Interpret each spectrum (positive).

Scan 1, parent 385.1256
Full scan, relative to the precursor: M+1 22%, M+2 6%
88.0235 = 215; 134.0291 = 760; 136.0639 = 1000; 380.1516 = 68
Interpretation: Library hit: S-adenosylhomocysteine; C14H20N6O5S; [M+H]+; Nc1ncnc2c1ncn2C1OC(CSCCC(N)C(=O)O)C(O)C1O. Stereochemistry is not determined. Retention time: 6.0 min.
Peak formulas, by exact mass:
- 88.0235: C3H6NS+
- 134.0291: C4H8NO2S+ from *SCCC(N)C(=O)O
- 136.0639: C5H6N5+ protonated adenine

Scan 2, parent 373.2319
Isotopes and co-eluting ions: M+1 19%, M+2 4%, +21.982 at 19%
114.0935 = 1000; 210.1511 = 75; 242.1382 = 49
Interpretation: Ion C18H33N2O6+, likely [M+H]+ of C18H32N2O6; structure open. Class: Carboxylic acids and derivatives. Retention time: 5.8 min.
Structure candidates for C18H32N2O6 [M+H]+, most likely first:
- O=C(O)CCCCCNC(=O)CCCCC(=O)NCCCCCC(=O)O: 0.18
- O=C(O)CCCCCNC(=O)CCCCCNC(=O)CCCCC(=O)O (in silico): 0.15
- not listed: 0.67
Peak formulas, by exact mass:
- 114.0935: C6H12NO+
- 210.1511: C12H20NO2+

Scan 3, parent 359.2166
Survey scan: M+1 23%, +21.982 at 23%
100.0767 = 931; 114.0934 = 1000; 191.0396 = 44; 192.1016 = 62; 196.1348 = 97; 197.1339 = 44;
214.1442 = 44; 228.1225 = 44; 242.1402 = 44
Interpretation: Ion C17H31N2O6+, likely [M+H]+ of C17H30N2O6; structure open. Class: Carboxylic acids and derivatives. Retention time: 5.9 min.
Structure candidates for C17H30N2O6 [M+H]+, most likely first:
- O=C(O)CCCCCNC(=O)CCCCC(=O)NCCCCC(=O)O (in silico): 0.15
- not listed: 0.85
Peak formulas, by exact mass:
- 100.0767: C5H10NO+
- 114.0934: C6H12NO+
- 196.1348: C11H18NO2+
- 197.1339: C15H17+
- 214.1442: C11H20NO3+
- 242.1402: C12H20NO4+

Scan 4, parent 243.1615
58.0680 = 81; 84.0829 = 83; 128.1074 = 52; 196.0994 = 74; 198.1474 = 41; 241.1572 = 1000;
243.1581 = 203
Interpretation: Unassigned. Retention time: 5.9 min.

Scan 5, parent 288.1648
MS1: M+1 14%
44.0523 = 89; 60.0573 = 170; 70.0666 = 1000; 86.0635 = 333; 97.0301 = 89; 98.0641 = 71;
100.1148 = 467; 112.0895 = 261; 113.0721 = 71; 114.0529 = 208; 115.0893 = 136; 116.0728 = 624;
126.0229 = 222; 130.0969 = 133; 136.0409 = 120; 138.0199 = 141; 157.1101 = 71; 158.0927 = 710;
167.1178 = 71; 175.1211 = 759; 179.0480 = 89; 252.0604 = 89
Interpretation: Ion C11H22N5O4+, likely [M+H]+ of C11H21N5O4; structure open. Class: Carboxylic acids and derivatives. Retention time: 5.8 min.
Peak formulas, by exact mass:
- 70.0666: C4H8N+
- 97.0301: C5H5O2+
- 113.0721: C5H9N2O+
- 116.0728: C5H10NO2+
- 136.0409: C7H6NO2+
- 138.0199: C6H4NO3+
- 157.1101: C6H13N4O+
- 158.0927: C6H12N3O2+
- 175.1211: C6H15N4O2+

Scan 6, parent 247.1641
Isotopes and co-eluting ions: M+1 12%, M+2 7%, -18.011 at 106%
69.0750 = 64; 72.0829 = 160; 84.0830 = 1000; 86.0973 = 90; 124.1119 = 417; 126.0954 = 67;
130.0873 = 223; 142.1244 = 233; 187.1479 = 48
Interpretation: Ion C11H23N2O4+, likely [M+H]+ of C11H22N2O4; structure open. Retention time: 5.8 min.
Peak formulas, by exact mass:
- 72.0829: C4H10N+
- 84.0830: C5H10N+
- 86.0973: C5H12N+
- 124.1119: C8H14N+
- 130.0873: C6H12NO2+
- 142.1244: C8H16NO+

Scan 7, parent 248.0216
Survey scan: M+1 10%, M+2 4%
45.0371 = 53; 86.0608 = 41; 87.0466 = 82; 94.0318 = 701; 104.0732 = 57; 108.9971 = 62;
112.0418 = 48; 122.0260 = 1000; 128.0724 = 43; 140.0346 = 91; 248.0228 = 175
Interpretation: Composition C8H10NO6S+; not identified further. Class: Pyridines and derivatives. Retention time: 5.9 min.
Peak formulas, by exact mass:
- 86.0608: C4H8NO+
- 108.9971: C2H5O3S+
- 122.0260: C6H4NO2+
- 128.0724: C6H10NO2+
- 140.0346: C6H6NO3+
- 248.0228: precursor

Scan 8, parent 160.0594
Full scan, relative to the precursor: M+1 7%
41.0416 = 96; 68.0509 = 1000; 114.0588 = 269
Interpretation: Ion C6H10NO4+, likely [M+H]+ of C6H9NO4; structure open. Class: Carboxylic acids and derivatives. Retention time: 5.8 min.
Structure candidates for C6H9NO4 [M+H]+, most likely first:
- O=C(O)C1CCC(C(=O)O)N1: 0.48
- pyrrolidine-2,4-dicarboxylic acid, O=C(O)C1CNC(C(=O)O)C1: 0.05
- not listed: 0.47
Peak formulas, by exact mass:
- 68.0509: C4H6N+ (loss of C2H4O4)

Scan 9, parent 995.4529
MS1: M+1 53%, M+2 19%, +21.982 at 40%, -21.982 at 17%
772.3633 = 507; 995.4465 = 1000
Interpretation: No confident match or formula. Retention time: 5.8 min.

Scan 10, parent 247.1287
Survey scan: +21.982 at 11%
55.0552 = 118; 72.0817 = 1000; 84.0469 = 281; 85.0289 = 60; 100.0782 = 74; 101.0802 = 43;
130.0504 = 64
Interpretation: Ion C10H19N2O5+, likely [M+H]+ of C10H18N2O5; structure open. Class: Carboxylic acids and derivatives. Retention time: 6.0 min.
Structure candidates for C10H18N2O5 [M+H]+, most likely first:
- gamma-glutamylvaline, CC(C)C(NC(=O)CCC(N)C(=O)O)C(=O)O: 0.29
- H-glu-val-oh, CC(C)C(NC(=O)C(N)CCC(=O)O)C(=O)O: 0.11
- not listed: 0.60
Peak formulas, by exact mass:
- 55.0552: C4H7+
- 72.0817: C4H10N+
- 85.0289: C4H5O2+
- 130.0504: C5H8NO3+

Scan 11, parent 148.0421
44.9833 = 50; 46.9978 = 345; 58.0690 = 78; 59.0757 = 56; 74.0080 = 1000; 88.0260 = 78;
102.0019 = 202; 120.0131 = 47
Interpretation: Composition C5H10NO2S+; not identified further. This ion alone may not settle the call. Retention time: 5.8 min.
Peak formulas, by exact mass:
- 74.0080: C2H4NS+ (loss of C3H6O2)
- 102.0019: C3H4NOS+ (loss of C2H6O)
- 120.0131: C3H6NO2S+ (loss of C2H4)

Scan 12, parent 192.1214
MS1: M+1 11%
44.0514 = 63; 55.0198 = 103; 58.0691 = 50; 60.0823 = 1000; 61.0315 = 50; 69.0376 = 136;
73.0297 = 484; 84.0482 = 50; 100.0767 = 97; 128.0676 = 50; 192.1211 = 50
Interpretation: Composition C8H18NO4+; not identified further. Retention time: 5.9 min.
Structure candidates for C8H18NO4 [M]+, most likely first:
- C[N+](C)(C)CC1OC(O)C(O)C1O (in silico): 0.06
- C[N+](C)(C)CC(O)C(O)C(O)C=O (in silico): 0.05
- not listed: 0.89
Peak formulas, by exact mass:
- 44.0514: C2H6N+
- 55.0198: C3H3O+
- 60.0823: C3H10N+
- 73.0297: C3H5O2+
- 100.0767: C5H10NO+ (loss of C3H8O3)

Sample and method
Sample origin: Haliotis discus hannai
Instrument: ABI Sciex 5600 TripleTOF
Method: positive ion mode, HILIC
Material: hepatopancreas
Acclimation: 30 °C for 62 days
Treatment: 31 °C acute heat for 3 hours
Run details: heat exposure: group H exposure to 31°C for 3hours; chromatography: HILIC; Acquity UPLC BEH Amide (100 x 2.1mm, 1.7µm)
Data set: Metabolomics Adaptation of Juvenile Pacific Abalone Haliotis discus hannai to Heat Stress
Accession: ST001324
